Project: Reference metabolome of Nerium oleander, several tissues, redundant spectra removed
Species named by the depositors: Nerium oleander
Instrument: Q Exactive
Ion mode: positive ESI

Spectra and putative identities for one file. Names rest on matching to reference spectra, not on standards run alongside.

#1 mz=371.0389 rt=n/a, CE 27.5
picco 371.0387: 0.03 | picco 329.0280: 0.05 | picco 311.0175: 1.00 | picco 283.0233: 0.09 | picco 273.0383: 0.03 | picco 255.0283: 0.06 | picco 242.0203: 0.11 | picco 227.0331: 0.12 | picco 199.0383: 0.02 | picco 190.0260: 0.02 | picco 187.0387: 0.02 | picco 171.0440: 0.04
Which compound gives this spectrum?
Best ion formula, uncertain: C18H11O9+. (p = 0.79).
Peak formulas, by exact mass: 371.0387 precursor; 329.0280 C16H9O8+ (loss of C2H2O); 227.0331 C13H7O4+; 171.0440 C11H7O2+

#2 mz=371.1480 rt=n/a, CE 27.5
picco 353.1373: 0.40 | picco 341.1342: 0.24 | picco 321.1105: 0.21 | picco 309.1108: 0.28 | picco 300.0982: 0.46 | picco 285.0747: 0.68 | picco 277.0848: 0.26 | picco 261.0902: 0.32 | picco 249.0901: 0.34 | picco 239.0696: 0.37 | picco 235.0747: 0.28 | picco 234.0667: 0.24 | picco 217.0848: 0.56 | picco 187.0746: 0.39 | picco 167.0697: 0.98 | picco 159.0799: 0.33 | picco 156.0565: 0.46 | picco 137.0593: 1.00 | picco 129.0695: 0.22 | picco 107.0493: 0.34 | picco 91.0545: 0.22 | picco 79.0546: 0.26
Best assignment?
The ion is C21H23O6+. (p = 0.99).
Peak formulas, by exact mass: 353.1373 C21H21O5+ (loss of H2O); 309.1108 C19H17O4+ (loss of C2H6O2); 300.0982 C17H16O5+•; 285.0747 C16H13O5+ (loss of C5H10O); 277.0848 C18H13O3+ (loss of C3H10O3); 261.0902 C18H13O2+; 249.0901 C17H13O2+; 239.0696 C15H11O3+; 235.0747 C16H11O2+; 234.0667 C16H10O2+•; 217.0848 C13H13O3+; 187.0746 C12H11O2+; 167.0697 C9H11O3+; 159.0799 C11H11O+; 156.0565 C11H8O+•; 137.0593 C8H9O2+; 129.0695 C10H9+; 107.0493 C7H7O+; 91.0545 C7H7+; 79.0546 C6H7+

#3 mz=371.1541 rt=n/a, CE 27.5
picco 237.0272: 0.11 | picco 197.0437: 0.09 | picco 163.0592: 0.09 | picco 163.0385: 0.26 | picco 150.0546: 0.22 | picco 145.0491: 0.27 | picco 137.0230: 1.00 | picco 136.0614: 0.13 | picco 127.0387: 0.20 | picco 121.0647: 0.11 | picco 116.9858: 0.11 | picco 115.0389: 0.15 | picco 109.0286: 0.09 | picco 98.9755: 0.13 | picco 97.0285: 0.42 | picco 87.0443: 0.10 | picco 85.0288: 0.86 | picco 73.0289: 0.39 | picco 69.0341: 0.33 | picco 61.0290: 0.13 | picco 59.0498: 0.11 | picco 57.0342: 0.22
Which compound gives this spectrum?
Ion C14H27O11+, likely [M+H]+ of C14H26O11; structure open. (p = 0.95).
Peak formulas, by exact mass: 197.0437 C9H9O5+; 163.0592 C6H11O5+; 163.0385 C9H7O3+; 145.0491 C6H9O4+; 137.0230 C7H5O3+; 127.0387 C6H7O3+; 121.0647 C8H9O+; 115.0389 C5H7O3+; 109.0286 C6H5O2+; 97.0285 C5H5O2+; 87.0443 C4H7O2+; 85.0288 C4H5O2+; 73.0289 C3H5O2+; 69.0341 C4H5O+; 61.0290 C2H5O2+; 59.0498 C3H7O+; 57.0342 C3H5O+

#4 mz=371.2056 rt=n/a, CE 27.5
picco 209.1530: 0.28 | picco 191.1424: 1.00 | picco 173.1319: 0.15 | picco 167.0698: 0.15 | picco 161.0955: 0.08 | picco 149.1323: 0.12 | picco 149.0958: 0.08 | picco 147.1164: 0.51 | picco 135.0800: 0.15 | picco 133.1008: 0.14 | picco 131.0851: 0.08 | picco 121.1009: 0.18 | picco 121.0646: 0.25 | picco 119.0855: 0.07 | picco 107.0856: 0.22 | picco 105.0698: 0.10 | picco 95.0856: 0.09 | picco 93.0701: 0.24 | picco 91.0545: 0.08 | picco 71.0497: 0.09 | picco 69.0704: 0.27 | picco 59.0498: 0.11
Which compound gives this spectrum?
Ion C19H31O7+, likely [M+H]+ of C19H30O7; structure open. (p = 0.94).
Peak formulas, by exact mass: 209.1530 C13H21O2+; 191.1424 C13H19O+; 173.1319 C13H17+; 167.0698 C9H11O3+; 161.0955 C11H13O+; 149.1323 C11H17+; 149.0958 C10H13O+; 147.1164 C11H15+; 135.0800 C9H11O+; 133.1008 C10H13+; 131.0851 C10H11+; 121.1009 C9H13+; 121.0646 C8H9O+; 119.0855 C9H11+; 107.0856 C8H11+; 105.0698 C8H9+; 95.0856 C7H11+; 93.0701 C7H9+; 91.0545 C7H7+; 71.0497 C4H7O+; 69.0704 C5H9+; 59.0498 C3H7O+

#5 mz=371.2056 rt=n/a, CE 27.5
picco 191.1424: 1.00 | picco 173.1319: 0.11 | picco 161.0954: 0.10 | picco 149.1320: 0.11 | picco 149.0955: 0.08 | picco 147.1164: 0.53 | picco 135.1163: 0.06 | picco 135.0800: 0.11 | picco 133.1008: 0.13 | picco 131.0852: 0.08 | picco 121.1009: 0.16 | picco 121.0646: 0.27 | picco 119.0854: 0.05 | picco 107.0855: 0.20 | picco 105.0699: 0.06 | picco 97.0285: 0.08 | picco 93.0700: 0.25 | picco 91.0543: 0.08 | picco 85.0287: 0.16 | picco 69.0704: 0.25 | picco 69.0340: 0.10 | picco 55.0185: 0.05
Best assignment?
The ion is C19H31O7+. (p = 1.00).
Peak formulas, by exact mass: 191.1424 C13H19O+; 173.1319 C13H17+; 161.0954 C11H13O+; 149.1320 C11H17+; 149.0955 C10H13O+; 147.1164 C11H15+; 135.1163 C10H15+; 135.0800 C9H11O+; 133.1008 C10H13+; 131.0852 C10H11+; 121.1009 C9H13+; 121.0646 C8H9O+; 119.0854 C9H11+; 107.0855 C8H11+; 105.0699 C8H9+; 97.0285 C5H5O2+; 93.0700 C7H9+; 91.0543 C7H7+; 85.0287 C4H5O2+; 69.0704 C5H9+; 69.0340 C4H5O+; 55.0185 C3H3O+

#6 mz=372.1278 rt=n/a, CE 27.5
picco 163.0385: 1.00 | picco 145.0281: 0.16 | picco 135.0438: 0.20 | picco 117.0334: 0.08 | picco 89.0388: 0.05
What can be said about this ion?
Ion C16H22NO9+, likely [M+NH4]+ of C16H18O9; structure open. Class: Cinnamic acids and derivatives. (p = 1.00).
Peak formulas, by exact mass: 163.0385 C9H7O3+; 145.0281 C9H5O2+; 135.0438 C8H7O2+; 117.0334 C8H5O+; 89.0388 C7H5+
Candidates for C16H18O9 [M+NH4]+, with the chance of each: Chlorogenic Acid, O=C(C=Cc1ccc(O)c(O)c1)OC1CC(O)(C(=O)O)CC(O)C1O 0.10; none of these 0.90

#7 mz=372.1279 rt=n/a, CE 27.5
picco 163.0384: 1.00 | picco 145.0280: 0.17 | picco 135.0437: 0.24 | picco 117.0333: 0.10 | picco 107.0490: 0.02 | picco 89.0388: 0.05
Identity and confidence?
Ion C16H22NO9+, likely [M+NH4]+ of C16H18O9; structure open. Class: Cinnamic acids and derivatives. (p = 1.00).
Peak formulas, by exact mass: 163.0384 C9H7O3+; 145.0280 C9H5O2+; 135.0437 C8H7O2+; 117.0333 C8H5O+; 89.0388 C7H5+
Candidates for C16H18O9 [M+NH4]+, with the chance of each: Chlorogenic Acid, O=C(C=Cc1ccc(O)c(O)c1)OC1CC(O)(C(=O)O)CC(O)C1O 0.10; none of these 0.90

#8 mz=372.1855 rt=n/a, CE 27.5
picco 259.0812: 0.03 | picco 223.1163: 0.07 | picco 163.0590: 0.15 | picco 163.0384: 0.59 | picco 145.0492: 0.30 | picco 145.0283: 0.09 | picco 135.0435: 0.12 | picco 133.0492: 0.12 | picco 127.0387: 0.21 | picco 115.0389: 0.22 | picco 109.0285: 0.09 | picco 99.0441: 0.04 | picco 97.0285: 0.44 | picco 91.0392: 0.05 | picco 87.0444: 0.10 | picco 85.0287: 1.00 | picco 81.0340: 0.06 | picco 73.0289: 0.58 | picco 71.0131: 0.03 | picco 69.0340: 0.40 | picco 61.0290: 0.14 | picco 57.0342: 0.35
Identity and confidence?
Ion C14H30NO10+, likely [M+NH4]+ of C14H26O10; structure open. Class: Organooxygen compounds. (p = 0.97).
Peak formulas, by exact mass: 163.0590 C6H11O5+; 163.0384 C9H7O3+; 145.0492 C6H9O4+; 145.0283 C9H5O2+; 135.0435 C8H7O2+; 133.0492 C5H9O4+; 127.0387 C6H7O3+; 115.0389 C5H7O3+; 109.0285 C6H5O2+; 99.0441 C5H7O2+; 97.0285 C5H5O2+; 91.0392 C3H7O3+; 87.0444 C4H7O2+; 85.0287 C4H5O2+; 81.0340 C5H5O+; 73.0289 C3H5O2+; 69.0340 C4H5O+; 61.0290 C2H5O2+; 57.0342 C3H5O+
Candidates for C14H26O10 [M+NH4]+, with the chance of each: CCCOC1OC(COC2OCC(O)C(O)C2O)C(O)C(O)C1O 0.25; CC(C)OC1OC(COC2OCC(O)C(O)C2O)C(O)C(O)C1O 0.04; none of these 0.71

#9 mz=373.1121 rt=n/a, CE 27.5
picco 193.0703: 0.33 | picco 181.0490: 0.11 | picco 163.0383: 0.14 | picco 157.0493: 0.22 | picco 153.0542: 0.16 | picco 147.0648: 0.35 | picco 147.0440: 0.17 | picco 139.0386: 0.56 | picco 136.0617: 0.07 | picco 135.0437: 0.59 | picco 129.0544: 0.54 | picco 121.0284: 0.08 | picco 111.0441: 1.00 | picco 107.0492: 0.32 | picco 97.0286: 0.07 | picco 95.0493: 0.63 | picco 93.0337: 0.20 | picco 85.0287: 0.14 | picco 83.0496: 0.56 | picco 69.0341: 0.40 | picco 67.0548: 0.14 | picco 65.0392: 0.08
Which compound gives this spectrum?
Ion C16H21O10+, likely [M+H]+ of C16H20O10; structure open. Class: Organooxygen compounds. (p = 1.00).
Peak formulas, by exact mass: 193.0703 C7H13O6+; 181.0490 C9H9O4+; 163.0383 C9H7O3+; 157.0493 C7H9O4+; 153.0542 C8H9O3+; 147.0648 C6H11O4+; 147.0440 C9H7O2+; 139.0386 C7H7O3+; 135.0437 C8H7O2+; 129.0544 C6H9O3+; 121.0284 C7H5O2+; 111.0441 C6H7O2+; 107.0492 C7H7O+; 97.0286 C5H5O2+; 95.0493 C6H7O+; 93.0337 C6H5O+; 85.0287 C4H5O2+; 83.0496 C5H7O+; 69.0341 C4H5O+; 67.0548 C5H7+; 65.0392 C5H5+

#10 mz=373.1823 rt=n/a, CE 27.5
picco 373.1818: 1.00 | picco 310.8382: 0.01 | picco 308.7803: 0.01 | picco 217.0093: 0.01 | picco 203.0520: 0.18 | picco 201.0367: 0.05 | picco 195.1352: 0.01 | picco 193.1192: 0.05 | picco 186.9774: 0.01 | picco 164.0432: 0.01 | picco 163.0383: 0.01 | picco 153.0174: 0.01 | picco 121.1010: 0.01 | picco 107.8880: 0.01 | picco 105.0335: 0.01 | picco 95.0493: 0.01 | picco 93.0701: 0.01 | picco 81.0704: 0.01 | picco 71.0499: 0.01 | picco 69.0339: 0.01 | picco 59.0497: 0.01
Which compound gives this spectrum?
Ion C16H30NaO8+, likely [M+Na]+ of C16H30O8; structure open. Class: Fatty Acyls. (p = 0.95).
Peak formulas, by exact mass: 373.1818 precursor; 203.0520 C6H12NaO6+; 201.0367 C6H10NaO6+; 195.1352 C10H20NaO2+; 193.1192 C10H18NaO2+; 163.0383 C9H7O3+; 153.0174 C7H5O4+; 121.1010 C9H13+; 105.0335 C7H5O+; 95.0493 C6H7O+; 59.0497 C3H7O+

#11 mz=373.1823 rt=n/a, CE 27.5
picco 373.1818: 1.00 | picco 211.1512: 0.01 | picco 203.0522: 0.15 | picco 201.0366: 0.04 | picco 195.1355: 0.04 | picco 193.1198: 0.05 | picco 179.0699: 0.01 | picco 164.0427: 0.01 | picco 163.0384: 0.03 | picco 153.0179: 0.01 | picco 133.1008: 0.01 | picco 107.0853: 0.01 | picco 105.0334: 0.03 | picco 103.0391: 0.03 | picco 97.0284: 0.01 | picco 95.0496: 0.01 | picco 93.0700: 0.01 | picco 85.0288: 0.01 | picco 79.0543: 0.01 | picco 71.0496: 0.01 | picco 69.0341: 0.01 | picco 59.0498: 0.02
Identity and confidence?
Ion C16H30NaO8+, likely [M+Na]+ of C16H30O8; structure open. (p = 0.92).
Peak formulas, by exact mass: 373.1818 precursor; 203.0522 C6H12NaO6+; 201.0366 C6H10NaO6+; 195.1355 C10H20NaO2+; 193.1198 C10H18NaO2+; 179.0699 C10H11O3+; 163.0384 C9H7O3+; 153.0179 C7H5O4+; 107.0853 C8H11+; 105.0334 C7H5O+; 103.0391 C4H7O3+; 97.0284 C5H5O2+; 95.0496 C6H7O+; 93.0700 C7H9+; 85.0288 C4H5O2+; 79.0543 C6H7+; 59.0498 C3H7O+

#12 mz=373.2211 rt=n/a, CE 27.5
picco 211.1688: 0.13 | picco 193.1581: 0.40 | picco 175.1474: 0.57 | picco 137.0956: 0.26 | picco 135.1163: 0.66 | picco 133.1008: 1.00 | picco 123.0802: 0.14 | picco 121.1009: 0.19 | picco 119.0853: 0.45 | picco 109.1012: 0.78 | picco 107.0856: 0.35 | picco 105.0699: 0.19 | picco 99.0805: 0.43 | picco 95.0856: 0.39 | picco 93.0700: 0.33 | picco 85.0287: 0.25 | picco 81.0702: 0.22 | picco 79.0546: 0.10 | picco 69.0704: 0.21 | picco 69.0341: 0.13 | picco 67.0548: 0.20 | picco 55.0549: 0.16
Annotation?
Level 3: C19H32O7 | [M+H]+ | Megastigm-5-en-4-one 9-glucoside or isomer | CC1=C(CCC(C)OC2OC(CO)C(O)C(O)C2O)C(C)(C)CCC1=O Ambiguous: CC1=C(CCC(C)OC2OC(CO)C(O)C(O)C2O)C(C)(C)CC(=O)C1 fits too. Class: Fatty Acyls.
Peak formulas, by exact mass: 175.1474 C13H19+; 137.0956 C9H13O+; 135.1163 C10H15+; 133.1008 C10H13+; 123.0802 C8H11O+; 121.1009 C9H13+; 119.0853 C9H11+; 109.1012 C8H13+; 107.0856 C8H11+; 105.0699 C8H9+; 95.0856 C7H11+; 93.0700 C7H9+; 85.0287 C4H5O2+; 81.0702 C6H9+; 79.0546 C6H7+; 69.0704 C5H9+; 69.0341 C4H5O+; 67.0548 C5H7+; 55.0549 C4H7+

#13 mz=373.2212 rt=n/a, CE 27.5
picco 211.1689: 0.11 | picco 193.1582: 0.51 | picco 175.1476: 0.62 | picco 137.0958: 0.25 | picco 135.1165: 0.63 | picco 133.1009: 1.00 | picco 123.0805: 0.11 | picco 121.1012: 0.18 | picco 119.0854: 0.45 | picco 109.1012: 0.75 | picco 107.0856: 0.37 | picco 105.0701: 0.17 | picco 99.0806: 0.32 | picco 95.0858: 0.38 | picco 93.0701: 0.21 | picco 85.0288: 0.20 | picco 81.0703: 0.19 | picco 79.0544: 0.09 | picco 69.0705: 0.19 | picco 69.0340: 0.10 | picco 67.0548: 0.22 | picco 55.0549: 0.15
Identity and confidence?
Formula C19H32O7, ion [M+H]+. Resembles Megastigm-5-en-4-one 9-glucoside (CC1=C(CCC(C)OC2OC(CO)C(O)C(O)C2O)C(C)(C)CCC1=O) but not peak for peak; possibly an isomer. Ambiguous: CC1=C(CCC(C)OC2OC(CO)C(O)C(O)C2O)C(C)(C)CC(=O)C1 fits too. (Fatty Acyls).
Peak formulas, by exact mass: 175.1476 C13H19+; 137.0958 C9H13O+; 135.1165 C10H15+; 133.1009 C10H13+; 123.0805 C8H11O+; 121.1012 C9H13+; 119.0854 C9H11+; 109.1012 C8H13+; 107.0856 C8H11+; 105.0701 C8H9+; 95.0858 C7H11+; 93.0701 C7H9+; 85.0288 C4H5O2+; 81.0703 C6H9+; 79.0544 C6H7+; 69.0705 C5H9+; 69.0340 C4H5O+; 67.0548 C5H7+; 55.0549 C4H7+

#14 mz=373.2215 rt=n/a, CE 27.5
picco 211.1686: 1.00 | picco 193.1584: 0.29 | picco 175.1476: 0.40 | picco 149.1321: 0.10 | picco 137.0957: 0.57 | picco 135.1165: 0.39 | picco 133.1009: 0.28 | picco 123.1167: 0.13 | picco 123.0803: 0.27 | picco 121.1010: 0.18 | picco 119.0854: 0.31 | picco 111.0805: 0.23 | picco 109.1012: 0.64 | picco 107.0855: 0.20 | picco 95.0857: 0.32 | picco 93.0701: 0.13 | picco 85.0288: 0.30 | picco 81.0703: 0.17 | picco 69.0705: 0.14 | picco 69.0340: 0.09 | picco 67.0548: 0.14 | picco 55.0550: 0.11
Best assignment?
Ion C19H33O7+, likely [M+H]+ of C19H32O7; structure open. Class: Fatty Acyls. (p = 0.98).
Peak formulas, by exact mass: 211.1686 C13H23O2+; 193.1584 C13H21O+; 175.1476 C13H19+; 149.1321 C11H17+; 137.0957 C9H13O+; 135.1165 C10H15+; 133.1009 C10H13+; 123.1167 C9H15+; 123.0803 C8H11O+; 121.1010 C9H13+; 119.0854 C9H11+; 111.0805 C7H11O+; 109.1012 C8H13+; 107.0855 C8H11+; 95.0857 C7H11+; 93.0701 C7H9+; 85.0288 C4H5O2+; 81.0703 C6H9+; 69.0705 C5H9+; 69.0340 C4H5O+; 67.0548 C5H7+; 55.0550 C4H7+

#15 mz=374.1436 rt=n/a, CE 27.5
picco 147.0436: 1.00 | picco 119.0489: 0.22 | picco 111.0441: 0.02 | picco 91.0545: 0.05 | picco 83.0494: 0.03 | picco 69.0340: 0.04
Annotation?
Ion C16H24NO9+, likely [M+NH4]+ of C16H20O9; structure open. Class: Cinnamic acids and derivatives. (p = 0.99).
Peak formulas, by exact mass: 147.0436 C9H7O2+; 119.0489 C8H7O+; 91.0545 C7H7+

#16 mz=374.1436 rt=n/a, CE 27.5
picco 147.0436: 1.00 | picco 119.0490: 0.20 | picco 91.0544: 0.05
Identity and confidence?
Ion C16H24NO9+, likely [M+NH4]+ of C16H20O9; structure open. Class: Cinnamic acids and derivatives. (p = 0.99).
Peak formulas, by exact mass: 147.0436 C9H7O2+; 119.0490 C8H7O+; 91.0544 C7H7+

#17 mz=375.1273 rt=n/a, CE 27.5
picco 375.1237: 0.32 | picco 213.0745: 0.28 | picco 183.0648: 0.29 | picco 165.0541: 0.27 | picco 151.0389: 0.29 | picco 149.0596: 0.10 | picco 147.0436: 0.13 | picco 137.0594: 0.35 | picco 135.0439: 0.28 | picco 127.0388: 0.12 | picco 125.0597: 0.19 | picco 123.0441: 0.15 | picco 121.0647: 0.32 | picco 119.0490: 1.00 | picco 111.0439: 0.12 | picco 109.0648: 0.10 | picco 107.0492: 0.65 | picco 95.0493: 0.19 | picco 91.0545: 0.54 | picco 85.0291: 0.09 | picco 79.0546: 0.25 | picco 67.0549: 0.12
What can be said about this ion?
Ion C16H23O10+, likely [M+H]+ of C16H22O10; structure open. (p = 0.83).
Peak formulas, by exact mass: 183.0648 C9H11O4+; 165.0541 C9H9O3+; 151.0389 C8H7O3+; 149.0596 C9H9O2+; 147.0436 C9H7O2+; 137.0594 C8H9O2+; 135.0439 C8H7O2+; 127.0388 C6H7O3+; 125.0597 C7H9O2+; 123.0441 C7H7O2+; 121.0647 C8H9O+; 119.0490 C8H7O+; 111.0439 C6H7O2+; 109.0648 C7H9O+; 107.0492 C7H7O+; 95.0493 C6H7O+; 91.0545 C7H7+; 85.0291 C4H5O2+; 79.0546 C6H7+; 67.0549 C5H7+

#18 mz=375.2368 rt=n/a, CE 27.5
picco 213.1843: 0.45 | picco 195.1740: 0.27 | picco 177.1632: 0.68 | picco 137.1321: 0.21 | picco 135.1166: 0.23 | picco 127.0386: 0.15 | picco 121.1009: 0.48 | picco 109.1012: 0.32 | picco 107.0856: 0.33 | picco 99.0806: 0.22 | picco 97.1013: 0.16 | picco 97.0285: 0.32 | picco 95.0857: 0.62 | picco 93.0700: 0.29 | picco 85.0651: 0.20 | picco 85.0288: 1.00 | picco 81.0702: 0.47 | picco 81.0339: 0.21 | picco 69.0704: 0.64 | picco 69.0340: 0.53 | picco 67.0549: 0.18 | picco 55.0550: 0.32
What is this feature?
The ion is C19H35O7+. (p = 1.00).
Peak formulas, by exact mass: 213.1843 C13H25O2+; 195.1740 C13H23O+; 177.1632 C13H21+; 137.1321 C10H17+; 135.1166 C10H15+; 127.0386 C6H7O3+; 121.1009 C9H13+; 109.1012 C8H13+; 107.0856 C8H11+; 99.0806 C6H11O+; 97.1013 C7H13+; 97.0285 C5H5O2+; 95.0857 C7H11+; 93.0700 C7H9+; 85.0651 C5H9O+; 85.0288 C4H5O2+; 81.0702 C6H9+; 81.0339 C5H5O+; 69.0704 C5H9+; 69.0340 C4H5O+; 67.0549 C5H7+; 55.0550 C4H7+

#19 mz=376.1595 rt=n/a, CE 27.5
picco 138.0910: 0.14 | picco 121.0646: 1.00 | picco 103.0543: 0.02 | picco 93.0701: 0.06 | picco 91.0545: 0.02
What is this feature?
Best ion formula, uncertain: C16H26NO9+. (p = 0.57).
Peak formulas, by exact mass: 138.0910 C8H12NO+; 121.0646 C8H9O+; 93.0701 C7H9+

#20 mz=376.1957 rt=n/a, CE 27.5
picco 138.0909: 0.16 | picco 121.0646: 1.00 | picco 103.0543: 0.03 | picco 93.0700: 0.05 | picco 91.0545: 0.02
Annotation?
Ion C17H30NO8+; neutral C17H26O8, RDBE 5; structure open.
Peak formulas, by exact mass: 121.0646 C8H9O+; 93.0700 C7H9+

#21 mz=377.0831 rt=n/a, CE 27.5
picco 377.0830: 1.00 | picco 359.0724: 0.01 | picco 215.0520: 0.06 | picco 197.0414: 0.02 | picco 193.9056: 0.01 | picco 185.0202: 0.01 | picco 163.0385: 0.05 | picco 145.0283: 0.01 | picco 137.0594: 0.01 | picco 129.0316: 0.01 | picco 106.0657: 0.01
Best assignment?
Level 2: Chlorogenic Acid | C16H18O9 | [M+Na]+ | O=C(C=Cc1ccc(O)c(O)c1)OC1CC(O)(C(=O)O)CC(O)C1O Stereochemistry is not determined. (Organic oxygen compounds / Organooxygen compounds).
Peak formulas, by exact mass: 377.0830 precursor; 359.0724 C16H16NaO8+ (loss of H2O); 215.0520 C7H12NaO6+; 197.0414 C7H10NaO5+; 185.0202 C9H6NaO3+; 163.0385 C9H7O3+ caffeoyl acylium

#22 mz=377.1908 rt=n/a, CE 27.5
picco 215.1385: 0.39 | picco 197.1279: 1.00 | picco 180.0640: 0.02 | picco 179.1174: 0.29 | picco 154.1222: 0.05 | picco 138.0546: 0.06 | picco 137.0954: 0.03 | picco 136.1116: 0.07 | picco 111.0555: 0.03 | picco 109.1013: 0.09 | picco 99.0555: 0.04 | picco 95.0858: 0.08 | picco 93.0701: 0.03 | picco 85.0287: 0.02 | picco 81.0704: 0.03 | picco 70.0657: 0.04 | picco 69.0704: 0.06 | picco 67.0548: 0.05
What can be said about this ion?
Ion C16H29N2O8+, likely [M+H]+ of C16H28N2O8; structure open. Class: Fatty Acyls. (p = 0.99).
Peak formulas, by exact mass: 215.1385 C10H19N2O3+; 197.1279 C10H17N2O2+; 179.1174 C10H15N2O+; 154.1222 C9H16NO+; 138.0546 C7H8NO2+; 136.1116 C9H14N+; 109.1013 C8H13+; 99.0555 C4H7N2O+; 95.0858 C7H11+; 69.0704 C5H9+; 67.0548 C5H7+
Candidates for C16H28N2O8 [M+H]+, with the chance of each: CC1NC(=O)NC1CCCCCC(=O)OC1OC(CO)C(O)C(O)C1O (in silico) 0.15; none of these 0.85

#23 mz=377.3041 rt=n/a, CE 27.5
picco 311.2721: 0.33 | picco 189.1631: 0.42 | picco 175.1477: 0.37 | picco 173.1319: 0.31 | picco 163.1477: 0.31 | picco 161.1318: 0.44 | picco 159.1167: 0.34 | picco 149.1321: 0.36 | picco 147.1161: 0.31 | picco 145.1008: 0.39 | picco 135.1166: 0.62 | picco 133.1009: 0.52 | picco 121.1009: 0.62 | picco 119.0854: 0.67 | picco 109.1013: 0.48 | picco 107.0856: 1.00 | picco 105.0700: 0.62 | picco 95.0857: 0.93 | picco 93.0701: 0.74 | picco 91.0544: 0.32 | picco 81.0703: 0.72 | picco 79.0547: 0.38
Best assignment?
The ion is C24H41O3+. (p = 0.99).
Peak formulas, by exact mass: 311.2721 C23H35+ (loss of CH6O3); 189.1631 C14H21+; 175.1477 C13H19+; 173.1319 C13H17+; 163.1477 C12H19+; 161.1318 C12H17+; 159.1167 C12H15+; 149.1321 C11H17+; 147.1161 C11H15+; 145.1008 C11H13+; 135.1166 C10H15+; 133.1009 C10H13+; 121.1009 C9H13+; 119.0854 C9H11+; 109.1013 C8H13+; 107.0856 C8H11+; 105.0700 C8H9+; 95.0857 C7H11+; 93.0701 C7H9+; 91.0544 C7H7+; 81.0703 C6H9+; 79.0547 C6H7+

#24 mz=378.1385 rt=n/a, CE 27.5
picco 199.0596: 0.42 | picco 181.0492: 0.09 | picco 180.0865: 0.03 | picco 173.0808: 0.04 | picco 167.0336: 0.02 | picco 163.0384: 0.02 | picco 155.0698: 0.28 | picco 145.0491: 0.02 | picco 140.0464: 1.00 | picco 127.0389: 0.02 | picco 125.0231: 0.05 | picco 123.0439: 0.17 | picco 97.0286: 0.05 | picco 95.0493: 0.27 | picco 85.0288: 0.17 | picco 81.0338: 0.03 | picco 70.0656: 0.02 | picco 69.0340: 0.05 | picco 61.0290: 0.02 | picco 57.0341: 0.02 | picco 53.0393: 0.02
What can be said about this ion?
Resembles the [M+NH4]+ spectrum of 1-O-(3,4,5-Trimethoxybenzoyl)-b-D-glucopyranoside (COc1cc(C(=O)OC2OC(CO)C(O)C(O)C2O)cc(OC)c1OC, m/z 392.1551); the precursor differs by -CH2. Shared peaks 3, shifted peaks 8. So [M+NH4]+ of C15H20O10. Suggests one CH2 fewer (demethylated form or lower homolog). The link is tentative.
Peak formulas, by exact mass: 199.0596 C9H11O5+; 181.0492 C9H9O4+; 155.0698 C8H11O3+; 145.0491 C6H9O4+; 140.0464 C7H8O3+•; 127.0389 C6H7O3+; 125.0231 C6H5O3+; 123.0439 C7H7O2+; 97.0286 C5H5O2+; 95.0493 C6H7O+; 85.0288 C4H5O2+; 81.0338 C5H5O+

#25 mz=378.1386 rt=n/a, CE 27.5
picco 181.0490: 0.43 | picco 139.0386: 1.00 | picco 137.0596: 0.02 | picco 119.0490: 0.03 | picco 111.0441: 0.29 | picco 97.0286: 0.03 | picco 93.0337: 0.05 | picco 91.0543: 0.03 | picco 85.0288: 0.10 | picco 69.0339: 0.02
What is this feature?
Ion C15H24NO10+, likely [M+NH4]+ of C15H20O10; structure open. Class: Organooxygen compounds. (p = 1.00).
Peak formulas, by exact mass: 181.0490 C9H9O4+; 139.0386 C7H7O3+; 111.0441 C6H7O2+; 93.0337 C6H5O+; 85.0288 C4H5O2+
